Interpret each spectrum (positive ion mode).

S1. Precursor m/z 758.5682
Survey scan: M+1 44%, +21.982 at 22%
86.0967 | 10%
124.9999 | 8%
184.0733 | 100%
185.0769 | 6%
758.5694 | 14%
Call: Lipid PC 34:2 (C42H80NO8P, [M+H]+); chains and positions are not fixed. (p = 0.97). Retention 6.9 min. Collision energy 15.
Peak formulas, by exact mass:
86.0967 = C5H12N+
124.9999 = C2H6O4P+
758.5694 = C42H81NO8P+ precursor

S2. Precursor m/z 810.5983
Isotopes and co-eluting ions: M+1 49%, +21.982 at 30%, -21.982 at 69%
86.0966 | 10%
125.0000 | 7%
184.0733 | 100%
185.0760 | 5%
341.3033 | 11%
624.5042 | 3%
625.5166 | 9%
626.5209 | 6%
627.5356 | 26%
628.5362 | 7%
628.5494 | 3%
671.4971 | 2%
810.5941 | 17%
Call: Level 3: PC 38:4 | C46H84NO8P | [M+H]+. Retention 7.1 min. Collision energy 15.
Peak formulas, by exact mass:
86.0966 = C5H12N+
125.0000 = C2H6O4P+
625.5166 = C34H74O7P+
627.5356 = C41H71O4+
810.5941 = C46H85NO8P+ precursor

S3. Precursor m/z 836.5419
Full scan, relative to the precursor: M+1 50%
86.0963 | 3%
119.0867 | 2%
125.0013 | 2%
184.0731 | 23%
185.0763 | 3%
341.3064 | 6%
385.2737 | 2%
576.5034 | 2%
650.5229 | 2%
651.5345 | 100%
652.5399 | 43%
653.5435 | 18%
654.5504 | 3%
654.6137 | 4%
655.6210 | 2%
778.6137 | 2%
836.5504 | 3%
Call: Lipid: PS 40:6 (C46H78NO10P, [M+H]+). Retention 7.3 min. Collision energy 15.

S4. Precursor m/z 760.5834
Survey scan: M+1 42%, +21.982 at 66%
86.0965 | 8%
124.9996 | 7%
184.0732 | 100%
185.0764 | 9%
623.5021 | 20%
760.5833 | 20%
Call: Level 3: PC 34:1 | C42H82NO8P | [M+H]+. Sum composition; the individual chains are not resolved. Retention 7.4 min. Collision energy 15.
Peak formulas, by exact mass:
86.0965 = C5H12N+
124.9996 = C2H6O4P+
760.5833 = C42H83NO8P+ precursor

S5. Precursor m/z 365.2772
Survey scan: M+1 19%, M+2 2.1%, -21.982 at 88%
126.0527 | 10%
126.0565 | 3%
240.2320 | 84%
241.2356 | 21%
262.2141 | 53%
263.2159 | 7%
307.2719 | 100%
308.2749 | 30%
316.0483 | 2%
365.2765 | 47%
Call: [M+Na]+ of C19H38N2O3: Lauramidopropyl betaine, CCCCCCCCCCCC(=O)NCCC[N+](C)(C)CC(=O)[O-], or an isomer much like it. (p = 0.97). Retention 7.4 min. Collision energy 15.
Peak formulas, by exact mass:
126.0527 = C4H9NNaO2+
240.2320 = C15H30NO+
262.2141 = C15H29NNaO+
307.2719 = C17H36N2NaO+ (loss of C2H2O2)
365.2765 = C19H38N2NaO3+ precursor
Candidates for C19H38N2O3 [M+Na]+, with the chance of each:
Lauramidopropyl betaine, CCCCCCCCCCCC(=O)NCCC[N+](C)(C)CC(=O)[O-], p=97%
none of these, p=3%

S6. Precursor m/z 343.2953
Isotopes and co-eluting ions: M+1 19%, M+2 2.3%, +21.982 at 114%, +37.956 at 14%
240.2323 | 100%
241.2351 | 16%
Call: The ion is C19H39N2O3+. Class: Carboxylic acids and derivatives. (p = 1.00). Retention 7.5 min. Collision energy 15.
Peak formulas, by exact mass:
240.2323 = C15H30NO+

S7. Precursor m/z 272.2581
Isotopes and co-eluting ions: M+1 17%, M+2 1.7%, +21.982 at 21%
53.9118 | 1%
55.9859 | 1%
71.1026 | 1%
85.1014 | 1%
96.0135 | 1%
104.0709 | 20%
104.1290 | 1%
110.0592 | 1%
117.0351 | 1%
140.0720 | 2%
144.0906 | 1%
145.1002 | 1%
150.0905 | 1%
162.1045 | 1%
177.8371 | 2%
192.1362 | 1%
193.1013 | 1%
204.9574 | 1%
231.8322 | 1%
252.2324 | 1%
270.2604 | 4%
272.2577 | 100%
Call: The ion is C16H34NO2+. Class: Carboxylic acids and derivatives. (p = 0.97). Retention 7.6 min. Collision energy 15.
Peak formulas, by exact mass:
85.1014 = C6H13+
104.0709 = C4H10NO2+
272.2577 = C16H34NO2+ precursor
Candidates, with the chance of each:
2-(Dodecyldimethylammonio)acetate, CCCCCCCCCCCC[N+](C)(C)CC(=O)[O-] as [M+H]+, p=35%
Dodecyl methacrylate, C=C(C)C(=O)OCCCCCCCCCCCC as [M+NH4]+, p=6%
none of these, p=59%

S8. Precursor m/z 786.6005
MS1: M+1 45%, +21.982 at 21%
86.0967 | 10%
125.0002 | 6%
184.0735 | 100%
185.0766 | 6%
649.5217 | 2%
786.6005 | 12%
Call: Level 3: PC 36:2 | C44H84NO8P | [M+H]+. Retention 7.9 min. Collision energy 15.
Peak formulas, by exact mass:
86.0967 = C5H12N+
125.0002 = C2H6O4P+
786.6005 = C44H85NO8P+ precursor

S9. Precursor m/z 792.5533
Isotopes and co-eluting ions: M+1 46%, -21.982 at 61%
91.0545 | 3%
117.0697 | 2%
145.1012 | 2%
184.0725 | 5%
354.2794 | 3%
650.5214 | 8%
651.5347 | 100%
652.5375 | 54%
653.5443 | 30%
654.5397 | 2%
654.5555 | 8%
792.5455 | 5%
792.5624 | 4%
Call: Level 3: PE 40:6 | C45H78NO8P | [M+H]+. Retention 8.0 min. Collision energy 15.
Peak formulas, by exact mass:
651.5347 = C43H71O4+
792.5455 = C45H79NO8P+ precursor
792.5624 = C45H79NO8P+ precursor

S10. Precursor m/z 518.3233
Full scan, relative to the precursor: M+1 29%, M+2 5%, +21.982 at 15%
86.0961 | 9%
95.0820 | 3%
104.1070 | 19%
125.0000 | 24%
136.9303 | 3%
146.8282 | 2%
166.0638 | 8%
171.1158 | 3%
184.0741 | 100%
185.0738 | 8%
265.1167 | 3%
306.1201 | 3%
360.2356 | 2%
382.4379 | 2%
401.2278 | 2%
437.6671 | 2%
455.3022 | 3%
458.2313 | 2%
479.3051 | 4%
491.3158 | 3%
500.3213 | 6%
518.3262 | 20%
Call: LPC 18:3, C26H48NO7P, [M+H]+; lysophosphatidylcholine by its class-specific fragments. Retention 8.2 min. Collision energy 15.
Peak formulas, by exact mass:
86.0961 = C5H12N+
104.1070 = C5H14NO+
125.0000 = C2H6O4P+
166.0638 = C5H13NO3P+
518.3262 = C26H49NO7P+ precursor

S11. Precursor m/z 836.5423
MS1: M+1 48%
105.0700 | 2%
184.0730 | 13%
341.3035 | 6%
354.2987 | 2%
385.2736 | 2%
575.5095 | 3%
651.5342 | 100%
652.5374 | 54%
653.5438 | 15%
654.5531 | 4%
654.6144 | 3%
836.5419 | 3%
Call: [M+H]+ of PS 40:6, C46H78NO10P (rule-based lipid annotation). Retention 8.2 min. Collision energy 15.

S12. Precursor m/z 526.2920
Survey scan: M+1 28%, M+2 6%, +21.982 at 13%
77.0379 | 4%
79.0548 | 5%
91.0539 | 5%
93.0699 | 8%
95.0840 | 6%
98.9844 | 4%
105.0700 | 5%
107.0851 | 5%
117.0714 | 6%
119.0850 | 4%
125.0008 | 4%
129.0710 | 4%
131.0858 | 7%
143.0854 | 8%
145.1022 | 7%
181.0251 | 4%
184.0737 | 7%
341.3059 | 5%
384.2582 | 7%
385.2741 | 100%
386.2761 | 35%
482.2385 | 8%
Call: The ion is C27H45NO7P+. (p = 1.00). Retention 8.3 min. Collision energy 15.
Peak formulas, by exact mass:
77.0379 = C6H5+
79.0548 = C6H7+
91.0539 = C7H7+
93.0699 = C7H9+
98.9844 = H4O4P+
105.0700 = C8H9+
107.0851 = C8H11+
125.0008 = C2H6O4P+
131.0858 = C10H11+
143.0854 = C11H11+
145.1022 = C11H13+
341.3059 = C21H41O3+
385.2741 = C25H37O3+

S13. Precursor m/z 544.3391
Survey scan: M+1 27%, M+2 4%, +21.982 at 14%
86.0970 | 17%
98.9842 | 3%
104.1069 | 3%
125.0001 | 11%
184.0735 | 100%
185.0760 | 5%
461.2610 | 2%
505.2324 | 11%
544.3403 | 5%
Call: Fragments are those of a lysophosphatidylcholine. Mass fits LPC 20:4, C28H50NO7P, as [M+H]+. Double-bond position and branching are not determined. Retention 8.4 min. Collision energy 15.
Peak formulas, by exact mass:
86.0970 = C5H12N+
125.0001 = C2H6O4P+
544.3403 = C28H51NO7P+ precursor

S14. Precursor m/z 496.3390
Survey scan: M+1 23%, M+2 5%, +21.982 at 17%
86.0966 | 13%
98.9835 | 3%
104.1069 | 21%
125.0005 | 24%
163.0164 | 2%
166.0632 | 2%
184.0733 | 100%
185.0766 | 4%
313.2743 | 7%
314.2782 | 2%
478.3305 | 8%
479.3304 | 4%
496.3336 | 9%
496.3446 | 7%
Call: Level 3: LPC 16:0 | C24H50NO7P | [M+H]+. The spectrum gives chain length, not branching or attachment site. Retention 8.6 min. Collision energy 15.
Peak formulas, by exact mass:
86.0966 = C5H12N+
104.1069 = C5H14NO+
125.0005 = C2H6O4P+
313.2743 = C19H37O3+
478.3305 = C24H49NO6P+ (loss of H2O)
496.3446 = C24H51NO7P+ precursor

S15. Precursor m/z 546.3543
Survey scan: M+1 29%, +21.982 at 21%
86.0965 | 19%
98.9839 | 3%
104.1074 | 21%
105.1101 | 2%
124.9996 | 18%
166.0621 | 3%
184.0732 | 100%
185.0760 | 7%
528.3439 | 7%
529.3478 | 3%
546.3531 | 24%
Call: Fragments are those of a lysophosphatidylcholine. Mass fits LPC 20:3, C28H52NO7P, as [M+H]+. Retention 8.6 min. Collision energy 15.
Peak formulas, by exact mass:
86.0965 = C5H12N+
104.1074 = C5H14NO+
124.9996 = C2H6O4P+
528.3439 = C28H51NO6P+ (loss of H2O)
546.3531 = C28H53NO7P+ precursor

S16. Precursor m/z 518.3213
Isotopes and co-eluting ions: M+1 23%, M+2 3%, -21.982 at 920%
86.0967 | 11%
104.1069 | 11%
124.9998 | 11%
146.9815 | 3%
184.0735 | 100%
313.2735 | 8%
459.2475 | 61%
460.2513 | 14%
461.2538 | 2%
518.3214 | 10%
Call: The ion is C24H50NNaO7P+. (p = 1.00). Retention 8.7 min. Collision energy 15.
Peak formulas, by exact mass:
86.0967 = C5H12N+
104.1069 = C5H14NO+
313.2735 = C19H37O3+
459.2475 = C21H41NaO7P+ (loss of C3H9N)
518.3214 = C24H50NNaO7P+ precursor

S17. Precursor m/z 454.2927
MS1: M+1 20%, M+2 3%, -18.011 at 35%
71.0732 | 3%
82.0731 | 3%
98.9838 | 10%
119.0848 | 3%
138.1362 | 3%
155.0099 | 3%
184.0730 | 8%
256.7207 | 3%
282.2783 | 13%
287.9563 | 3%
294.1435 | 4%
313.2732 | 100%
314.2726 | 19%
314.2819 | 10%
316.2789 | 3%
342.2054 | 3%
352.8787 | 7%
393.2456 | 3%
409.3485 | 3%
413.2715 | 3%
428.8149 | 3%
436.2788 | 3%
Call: The ion is C21H45NO7P+. (p = 0.99). Retention 8.7 min. Collision energy 15.
Peak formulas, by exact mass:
98.9838 = H4O4P+
313.2732 = C19H37O3+

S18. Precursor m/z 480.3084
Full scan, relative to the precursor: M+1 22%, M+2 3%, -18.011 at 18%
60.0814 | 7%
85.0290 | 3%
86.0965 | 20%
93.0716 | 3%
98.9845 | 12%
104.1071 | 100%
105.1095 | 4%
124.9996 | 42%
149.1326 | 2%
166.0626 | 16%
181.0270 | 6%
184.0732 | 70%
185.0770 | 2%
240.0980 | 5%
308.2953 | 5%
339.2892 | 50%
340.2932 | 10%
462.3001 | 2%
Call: The ion is C23H47NO7P+. Class: Glycerophospholipids. (p = 1.00). Retention 8.8 min. Collision energy 15.
Peak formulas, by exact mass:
60.0814 = C3H10N+
86.0965 = C5H12N+
98.9845 = H4O4P+
104.1071 = C5H14NO+
124.9996 = C2H6O4P+
166.0626 = C5H13NO3P+
181.0270 = C5H10O5P+
308.2953 = C20H38NO+
339.2892 = C21H39O3+

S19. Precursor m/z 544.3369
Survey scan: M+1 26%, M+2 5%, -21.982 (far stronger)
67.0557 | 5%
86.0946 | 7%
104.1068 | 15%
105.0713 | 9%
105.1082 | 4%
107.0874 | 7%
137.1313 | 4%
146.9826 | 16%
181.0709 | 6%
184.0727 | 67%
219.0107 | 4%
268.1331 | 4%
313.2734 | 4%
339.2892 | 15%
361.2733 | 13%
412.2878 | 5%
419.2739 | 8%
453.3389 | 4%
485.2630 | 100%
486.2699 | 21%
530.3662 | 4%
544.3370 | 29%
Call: Likely formula C26H52NO7P ([M+Na]+, ion C26H52NNaO7P+). (p = 0.93). Retention 8.8 min. Collision energy 15.
Peak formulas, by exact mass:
104.1068 = C5H14NO+
146.9826 = C2H5NaO4P+
313.2734 = C19H37O3+
339.2892 = C21H39O3+
361.2733 = C23H37O3+
485.2630 = C23H43NaO7P+ (loss of C3H9N)
544.3370 = C26H52NNaO7P+ precursor

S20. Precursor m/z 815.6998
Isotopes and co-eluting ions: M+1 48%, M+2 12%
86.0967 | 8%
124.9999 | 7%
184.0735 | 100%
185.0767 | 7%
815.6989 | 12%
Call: Lipid SM 42:1;O2 (C47H95N2O6P, [M+H]+); chains and positions are not fixed. (p = 0.93). Retention 8.9 min. Collision energy 15.
Peak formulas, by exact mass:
86.0967 = C5H12N+
124.9999 = C2H6O4P+
815.6989 = C47H96N2O6P+ precursor

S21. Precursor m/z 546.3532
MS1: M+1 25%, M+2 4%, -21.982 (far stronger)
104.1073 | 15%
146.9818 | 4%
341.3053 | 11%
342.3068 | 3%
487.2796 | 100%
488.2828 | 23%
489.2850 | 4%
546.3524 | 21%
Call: C26H54NO7P, seen as [M+Na]+: LPC 18:0. Retention 9.2 min. Collision energy 15.
Peak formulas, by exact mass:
104.1073 = C5H14NO+
146.9818 = C2H5NaO4P+
341.3053 = C21H41O3+
487.2796 = C23H45NaO7P+ (loss of C3H9N)
546.3524 = C26H54NNaO7P+ precursor

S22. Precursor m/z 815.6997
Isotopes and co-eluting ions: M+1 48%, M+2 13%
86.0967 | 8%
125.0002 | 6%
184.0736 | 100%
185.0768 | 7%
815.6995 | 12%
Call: Lipid SM 42:1;O2 (C47H95N2O6P, [M+H]+); chains and positions are not fixed. (p = 0.93). Retention 9.2 min. Collision energy 15.
Peak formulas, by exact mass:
86.0967 = C5H12N+
125.0002 = C2H6O4P+
815.6995 = C47H96N2O6P+ precursor

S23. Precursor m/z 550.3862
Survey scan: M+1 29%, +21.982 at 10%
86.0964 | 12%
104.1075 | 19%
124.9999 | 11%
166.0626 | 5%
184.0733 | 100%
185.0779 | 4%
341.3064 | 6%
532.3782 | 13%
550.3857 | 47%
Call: Fragments are those of a lysophosphatidylcholine. Mass fits LPC 20:1, C28H56NO7P, as [M+H]+. The chain is known only by its carbons and double bonds. Retention 9.2 min. Collision energy 15.
Peak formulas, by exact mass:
86.0964 = C5H12N+
104.1075 = C5H14NO+
124.9999 = C2H6O4P+
166.0626 = C5H13NO3P+
532.3782 = C28H55NO6P+ (loss of H2O)
550.3857 = C28H57NO7P+ precursor

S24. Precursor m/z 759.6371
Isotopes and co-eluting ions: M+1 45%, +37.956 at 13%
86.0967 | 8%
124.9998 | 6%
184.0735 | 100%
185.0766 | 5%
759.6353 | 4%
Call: Lipid SM 38:1;O2 (C43H87N2O6P, [M+H]+); chains and positions are not fixed. (p = 1.00). Retention 9.3 min. Collision energy 15.
Peak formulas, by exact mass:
86.0967 = C5H12N+
124.9998 = C2H6O4P+
759.6353 = C43H88N2O6P+ precursor

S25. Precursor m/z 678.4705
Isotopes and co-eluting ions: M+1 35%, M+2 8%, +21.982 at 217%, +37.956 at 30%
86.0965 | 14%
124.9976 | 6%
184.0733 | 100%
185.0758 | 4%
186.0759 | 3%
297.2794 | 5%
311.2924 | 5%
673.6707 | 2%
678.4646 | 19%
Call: The ion is C35H69NO9P+. (p = 0.98). Retention 9.5 min. Collision energy 15.
Peak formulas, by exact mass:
86.0965 = C5H12N+
297.2794 = C19H37O2+
678.4646 = C35H69NO9P+ precursor

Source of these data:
Mass spectrometer: Waters SYNAPT G2-S
